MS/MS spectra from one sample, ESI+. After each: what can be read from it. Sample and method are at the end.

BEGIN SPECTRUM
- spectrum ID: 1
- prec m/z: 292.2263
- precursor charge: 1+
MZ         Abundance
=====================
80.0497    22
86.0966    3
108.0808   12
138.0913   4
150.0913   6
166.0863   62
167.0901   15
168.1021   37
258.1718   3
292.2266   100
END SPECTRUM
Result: Ion formula C18H30NO2+; adduct and structure open. Estimated probability 0.99. Observed at 4.1 min.
Peak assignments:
- 292.2266 = C18H30NO2+ (precursor)
- 168.1021 = C9H14NO2+ (C9H16 lost)
- 166.0863 = C9H12NO2+ (C9H18 lost)
- 150.0913 = C9H12NO+ (C9H18O lost)
- 138.0913 = C8H12NO+ (C10H18O lost)
- 108.0808 = C7H10N+ (C11H20O2 lost)
- 86.0966 = C5H12N+
- 80.0497 = C5H6N+

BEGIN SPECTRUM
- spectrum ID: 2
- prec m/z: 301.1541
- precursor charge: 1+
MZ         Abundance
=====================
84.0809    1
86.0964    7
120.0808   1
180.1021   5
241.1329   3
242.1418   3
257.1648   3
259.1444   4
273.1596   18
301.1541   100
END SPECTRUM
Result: Ion formula C17H21N2O3+; adduct and structure open. Estimated probability 0.94. Observed at 4.1 min.
Peak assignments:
- 301.1541 = C17H21N2O3+ (precursor)
- 273.1596 = C16H21N2O2+ (CO lost)
- 259.1444 = C15H19N2O2+ (C2H2O lost)
- 257.1648 = C16H21N2O+ (CO2 lost)
- 242.1418 = C15H18N2O+•
- 241.1329 = C15H17N2O+ (C2H4O2 lost)
- 180.1021 = C10H14NO2+ (C7H7NO lost)
- 120.0808 = C8H10N+ (C9H11NO3 lost)
- 86.0964 = C5H12N+
- 84.0809 = C5H10N+

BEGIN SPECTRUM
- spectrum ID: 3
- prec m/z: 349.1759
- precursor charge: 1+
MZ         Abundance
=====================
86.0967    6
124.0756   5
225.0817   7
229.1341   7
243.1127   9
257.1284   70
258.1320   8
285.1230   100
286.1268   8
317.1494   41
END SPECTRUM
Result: Likely formula C18H24N2O5 ([M+H]+, ion C18H25N2O5+). Estimated probability 0.93. Observed at 4.1 min.
Peak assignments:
- 317.1494 = C17H21N2O4+ (CH4O lost)
- 285.1230 = C16H17N2O3+ (C2H8O2 lost)
- 257.1284 = C15H17N2O2+ (C3H8O3 lost)
- 243.1127 = C14H15N2O2+ (C4H10O3 lost)
- 229.1341 = C14H17N2O+ (C4H8O4 lost)
- 124.0756 = C7H10NO+
- 86.0967 = C5H12N+

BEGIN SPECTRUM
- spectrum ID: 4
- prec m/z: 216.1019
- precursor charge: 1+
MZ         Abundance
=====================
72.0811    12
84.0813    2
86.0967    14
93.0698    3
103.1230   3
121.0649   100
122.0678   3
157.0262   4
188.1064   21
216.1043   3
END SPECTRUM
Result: Likely formula C13H13NO2 ([M+H]+, ion C13H14NO2+). Estimated probability 0.95. Observed at 4.1 min.
Peak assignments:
- 216.1043 = C13H14NO2+ (precursor)
- 188.1064 = C12H14NO+ (CO lost)
- 121.0649 = C8H9O+ (C5H5NO lost)
Possible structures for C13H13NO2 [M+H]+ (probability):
- O=Cc1cccn1CCc1ccc(O)cc1 (in silico) (21%)
- other (79%)

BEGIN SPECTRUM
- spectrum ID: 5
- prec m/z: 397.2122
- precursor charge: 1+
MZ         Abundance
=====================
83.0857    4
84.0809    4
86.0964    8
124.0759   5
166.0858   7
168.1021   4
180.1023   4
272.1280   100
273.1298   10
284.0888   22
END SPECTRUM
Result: Ion formula C23H29N2O4+; adduct and structure open. Estimated probability 0.97. Observed at 4.2 min.
Peak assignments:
- 272.1280 = C16H18NO3+ (C7H11NO lost)
- 168.1021 = C9H14NO2+
- 166.0858 = C9H12NO2+
- 124.0759 = C7H10NO+
- 86.0964 = C5H12N+
- 84.0809 = C5H10N+

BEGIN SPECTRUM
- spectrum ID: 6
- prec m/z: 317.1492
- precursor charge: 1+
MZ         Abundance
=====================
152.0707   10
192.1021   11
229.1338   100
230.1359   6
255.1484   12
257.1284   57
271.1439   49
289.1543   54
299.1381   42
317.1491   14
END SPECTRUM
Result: Likely formula C17H20N2O4 ([M+H]+, ion C17H21N2O4+). Likely class: Tetrapyrroles and derivatives. Estimated probability 0.85. Observed at 4.2 min.
Peak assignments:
- 317.1491 = C17H21N2O4+ (precursor)
- 299.1381 = C17H19N2O3+ (H2O lost)
- 289.1543 = C16H21N2O3+ (CO lost)
- 271.1439 = C16H19N2O2+ (CH2O2 lost)
- 257.1284 = C15H17N2O2+ (C2H4O2 lost)
- 255.1484 = C16H19N2O+ (CH2O3 lost)
- 229.1338 = C14H17N2O+ (C3H4O3 lost)
- 192.1021 = C11H14NO2+ (C6H7NO2 lost)
- 152.0707 = C8H10NO2+ (C9H11NO2 lost)
Possible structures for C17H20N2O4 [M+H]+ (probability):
- CCC1=C(C)C(=O)NC1=Cc1[nH]c(C=O)c(CCC(=O)O)c1C (in silico) (11%)
- CCC1=C(C)C(=Cc2[nH]c(C=O)c(CCC(=O)O)c2C)NC1=O (in silico) (5%)
- other (84%)

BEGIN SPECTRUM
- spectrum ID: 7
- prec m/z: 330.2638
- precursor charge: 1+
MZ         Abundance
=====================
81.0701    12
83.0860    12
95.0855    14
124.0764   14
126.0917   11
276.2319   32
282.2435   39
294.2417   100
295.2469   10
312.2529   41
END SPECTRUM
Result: Likely formula C18H35NO4 ([M+H]+, ion C18H36NO4+). Estimated probability 0.77. Observed at 4.3 min.
Peak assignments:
- 312.2529 = C18H34NO3+ (H2O lost)
- 294.2417 = C18H32NO2+ (2 H2O lost)
- 282.2435 = C17H32NO2+ (CH4O2 lost)
- 276.2319 = C18H30NO+ (3 H2O lost)
- 126.0917 = C7H12NO+
- 124.0764 = C7H10NO+
- 95.0855 = C7H11+
- 83.0860 = C6H11+
- 81.0701 = C6H9+

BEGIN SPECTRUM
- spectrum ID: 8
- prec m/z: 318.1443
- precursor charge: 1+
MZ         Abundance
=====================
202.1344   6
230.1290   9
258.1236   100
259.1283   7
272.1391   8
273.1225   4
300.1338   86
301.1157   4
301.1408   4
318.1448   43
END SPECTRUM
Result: Likely formula C16H19N3O4 ([M+H]+, ion C16H20N3O4+). Estimated probability 0.71. Observed at 4.3 min.
Peak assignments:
- 318.1448 = C16H20N3O4+ (precursor)
- 300.1338 = C16H18N3O3+ (H2O lost)
- 272.1391 = C15H18N3O2+ (CH2O2 lost)
- 258.1236 = C14H16N3O2+ (C2H4O2 lost)
- 230.1290 = C13H16N3O+ (C3H4O3 lost)
- 202.1344 = C12H16N3+ (C4H4O4 lost)

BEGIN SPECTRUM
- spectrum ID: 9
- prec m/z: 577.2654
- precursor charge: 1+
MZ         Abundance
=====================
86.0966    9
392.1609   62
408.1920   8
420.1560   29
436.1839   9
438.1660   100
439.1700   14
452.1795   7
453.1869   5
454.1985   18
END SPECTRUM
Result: Unassigned. Observed at 4.4 min.

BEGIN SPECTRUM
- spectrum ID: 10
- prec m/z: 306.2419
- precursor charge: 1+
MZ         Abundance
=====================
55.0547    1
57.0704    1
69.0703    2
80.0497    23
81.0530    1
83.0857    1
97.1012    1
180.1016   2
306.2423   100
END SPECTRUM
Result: Ion formula C19H32NO2+; adduct and structure open. Estimated probability 1.00. Observed at 4.4 min.
Peak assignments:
- 306.2423 = C19H32NO2+ (precursor)
- 180.1016 = C10H14NO2+ (C9H18 lost)
- 83.0857 = C6H11+
- 80.0497 = C5H6N+
- 69.0703 = C5H9+

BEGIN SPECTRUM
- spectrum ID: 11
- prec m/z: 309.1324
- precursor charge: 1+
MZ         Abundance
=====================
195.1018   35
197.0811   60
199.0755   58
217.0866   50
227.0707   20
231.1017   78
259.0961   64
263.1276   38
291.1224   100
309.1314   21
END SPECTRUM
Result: Likely formula C16H20O6 ([M+H]+, ion C16H21O6+). Likely class: Prenol lipids. Estimated probability 0.96. Observed at 4.4 min.
Peak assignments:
- 309.1314 = C16H21O6+ (precursor)
- 291.1224 = C16H19O5+ (H2O lost)
- 263.1276 = C15H19O4+ (CH2O2 lost)
- 259.0961 = C15H15O4+ (CH6O2 lost)
- 231.1017 = C14H15O3+ (C2H6O3 lost)
- 227.0707 = C14H11O3+ (C2H10O3 lost)
- 217.0866 = C13H13O3+ (C3H8O3 lost)
- 199.0755 = C13H11O2+ (C3H10O4 lost)
- 197.0811 = C10H13O4+ (C6H8O2 lost)
- 195.1018 = C11H15O3+ (C5H6O3 lost)
Possible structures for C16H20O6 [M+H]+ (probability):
- COC1=C(OC)C(=O)C(CCC2(C)CCC(=O)O2)=C(C)C1=O (30%)
- COC1=C(OC)C(=O)C(CC=C(C)CCC(=O)O)=C(C)C1=O (17%)
- COCC12C(=O)C(OC)=CC(=O)C1CC=C(C)C2CC(=O)O (9%)
- C=CCC1=C(C(C)(C)CC(=O)O)C(=O)C(OC)=C(OC)C1=O (4%)
- other (40%)

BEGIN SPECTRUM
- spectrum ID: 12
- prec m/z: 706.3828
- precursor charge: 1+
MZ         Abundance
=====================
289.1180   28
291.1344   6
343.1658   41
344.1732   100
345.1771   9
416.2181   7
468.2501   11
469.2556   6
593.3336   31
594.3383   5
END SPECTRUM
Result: Unassigned. Observed at 4.4 min.

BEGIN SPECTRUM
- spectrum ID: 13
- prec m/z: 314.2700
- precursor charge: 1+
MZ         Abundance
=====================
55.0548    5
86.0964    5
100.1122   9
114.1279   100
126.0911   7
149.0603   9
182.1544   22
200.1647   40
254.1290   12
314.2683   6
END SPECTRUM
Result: Ion formula C18H36NO3+; adduct and structure open. Estimated probability 0.99. Observed at 4.4 min.
Peak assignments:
- 314.2683 = C18H36NO3+ (precursor)
- 200.1647 = C11H22NO2+ (C7H14O lost)
- 182.1544 = C11H20NO+ (C7H16O2 lost)
- 126.0911 = C7H12NO+ (C11H24O2 lost)
- 114.1279 = C7H16N+
- 100.1122 = C6H14N+
- 86.0964 = C5H12N+
- 55.0548 = C4H7+

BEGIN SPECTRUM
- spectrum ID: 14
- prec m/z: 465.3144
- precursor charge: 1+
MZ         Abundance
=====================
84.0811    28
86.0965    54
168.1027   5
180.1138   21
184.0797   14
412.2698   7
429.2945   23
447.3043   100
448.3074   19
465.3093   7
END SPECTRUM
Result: Ion C26H45N2O3S+; neutral C26H44N2O3S, RDBE 6; structure open. Observed at 4.4 min.
Peak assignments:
- 465.3093 = C26H45N2O3S+ (precursor)
- 447.3043 = C26H43N2O2S+ (H2O lost)
- 429.2945 = C26H41N2OS+ (2 H2O lost)
- 184.0797 = C9H14NOS+
- 180.1138 = C11H16O2+•
- 168.1027 = C9H14NO2+
- 86.0965 = C5H12N+
- 84.0811 = C5H10N+

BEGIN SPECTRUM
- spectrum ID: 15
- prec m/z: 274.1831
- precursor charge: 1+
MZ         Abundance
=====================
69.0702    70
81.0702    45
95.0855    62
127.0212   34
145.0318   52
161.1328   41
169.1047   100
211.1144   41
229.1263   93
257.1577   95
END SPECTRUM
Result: Ion formula C14H28NO2S+; adduct and structure open. Estimated probability 0.93. Observed at 4.4 min.
Peak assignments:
- 257.1577 = C14H25O2S+ (NH3 lost)
- 229.1263 = C12H21O2S+ (C2H7N lost)
- 211.1144 = C12H19OS+ (C2H9NO lost)
- 169.1047 = C10H17S+ (C4H11NO2 lost)
- 161.1328 = C12H17+ (C2H11NO2S lost)
- 145.0318 = C6H9O2S+ (C8H19N lost)
- 127.0212 = C6H7OS+ (C8H21NO lost)
- 95.0855 = C7H11+ (C7H17NO2S lost)
- 81.0702 = C6H9+ (C8H19NO2S lost)
- 69.0702 = C5H9+

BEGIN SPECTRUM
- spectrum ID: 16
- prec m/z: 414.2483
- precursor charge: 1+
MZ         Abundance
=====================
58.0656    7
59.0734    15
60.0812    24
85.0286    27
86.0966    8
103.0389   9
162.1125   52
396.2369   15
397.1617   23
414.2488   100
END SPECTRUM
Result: Likely formula C21H35NO7 ([M+H]+, ion C21H36NO7+). Estimated probability 0.88. Observed at 4.5 min.
Peak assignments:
- 414.2488 = C21H36NO7+ (precursor)
- 396.2369 = C21H34NO6+ (H2O lost)
- 162.1125 = C7H16NO3+
- 103.0389 = C4H7O3+
- 86.0966 = C5H12N+
- 85.0286 = C4H5O2+
- 60.0812 = C3H10N+
- 58.0656 = C3H8N+

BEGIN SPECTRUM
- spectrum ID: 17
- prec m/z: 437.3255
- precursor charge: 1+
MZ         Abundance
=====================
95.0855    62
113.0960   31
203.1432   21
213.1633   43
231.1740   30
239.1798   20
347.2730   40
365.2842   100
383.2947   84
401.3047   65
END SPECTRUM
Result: Likely formula C26H44O5 ([M+H]+, ion C26H45O5+). Likely class: Steroids and steroid derivatives. Estimated probability 0.78. Observed at 4.5 min.
Peak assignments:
- 401.3047 = C26H41O3+ (2 H2O lost)
- 383.2947 = C26H39O2+ (3 H2O lost)
- 365.2842 = C26H37O+ (H8O4 lost)
- 347.2730 = C26H35+ (H10O5 lost)
- 239.1798 = C18H23+ (C8H22O5 lost)
- 231.1740 = C16H23O+
- 213.1633 = C16H21+
- 203.1432 = C14H19O+
- 113.0960 = C7H13O+
- 95.0855 = C7H11+

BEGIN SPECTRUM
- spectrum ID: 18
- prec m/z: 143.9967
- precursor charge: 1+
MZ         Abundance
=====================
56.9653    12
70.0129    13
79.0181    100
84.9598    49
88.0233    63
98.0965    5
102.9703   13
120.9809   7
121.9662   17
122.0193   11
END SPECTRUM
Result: Unknown. Observed at 4.5 min.

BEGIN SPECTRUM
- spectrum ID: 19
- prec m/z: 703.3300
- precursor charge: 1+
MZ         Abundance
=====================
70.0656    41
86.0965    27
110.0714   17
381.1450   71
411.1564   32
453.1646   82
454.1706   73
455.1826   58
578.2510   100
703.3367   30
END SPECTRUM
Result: Formula only (level 4): C39H44F2N4O6, [M+H]+. Observed at 4.6 min.
Peak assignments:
- 703.3367 = C39H45F2N4O6+ (precursor)
- 578.2510 = C37H34F2NO3+ (C2H11N3O3 lost)
- 455.1826 = C30H25F2O2+
- 110.0714 = C5H8N3+
- 86.0965 = C5H12N+
- 70.0656 = C4H8N+

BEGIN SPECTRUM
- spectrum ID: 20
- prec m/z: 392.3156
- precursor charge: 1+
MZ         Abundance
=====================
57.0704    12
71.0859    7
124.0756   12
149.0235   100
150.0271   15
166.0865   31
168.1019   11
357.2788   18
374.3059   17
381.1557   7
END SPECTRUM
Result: Ion formula C24H42NO3+; adduct and structure open. Estimated probability 0.95. Observed at 4.6 min.
Peak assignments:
- 374.3059 = C24H40NO2+ (H2O lost)
- 357.2788 = C24H37O2+ (H2O + NH3 lost)
- 168.1019 = C9H14NO2+
- 166.0865 = C9H12NO2+
- 149.0235 = C8H5O3+
- 124.0756 = C7H10NO+
- 71.0859 = C5H11+
- 57.0704 = C4H9+

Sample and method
Source: Homo sapiens
Instrument: Q Exactive
Study design: Human stool samples from people with inflammatory bowel disease were analysed by untargeted LC-MS/MS in positive mode. The set includes solvent blanks, washes, standard mixes and a QC.
Preparation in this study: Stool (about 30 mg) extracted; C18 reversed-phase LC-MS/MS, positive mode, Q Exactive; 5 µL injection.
Clinical group: inflammatory bowel disease
Material: feces
Method: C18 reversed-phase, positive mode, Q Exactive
Data set: SEED - Hyperbaric
